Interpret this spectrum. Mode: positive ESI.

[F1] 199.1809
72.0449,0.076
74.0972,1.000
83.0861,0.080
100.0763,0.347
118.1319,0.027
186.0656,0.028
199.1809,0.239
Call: Ion C11H23N2O+, likely [M+H]+ of C11H22N2O; structure open. Likely class: Organic carbonic acids and derivatives. Retention time: 726 s.
Fragment ions: 72.0449 = C3H6NO+; 74.0972 = C4H12N+; 83.0861 = C6H11+; 100.0763 = C5H10NO+; 199.1809 = C11H23N2O+ precursor
Chance of each structure for C11H22N2O [M+H]+: 20% 3-cyclohexyl-1,1-diethylurea, CCN(CC)C(=O)NC1CCCCC1; 80% something else

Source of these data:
Species: Synechococcus elongatus
Mass spectrometer: Q Exactive HF
Treatment: CutA protein flow injection
Extract: 80% methanol
Genotype: wild type
Study: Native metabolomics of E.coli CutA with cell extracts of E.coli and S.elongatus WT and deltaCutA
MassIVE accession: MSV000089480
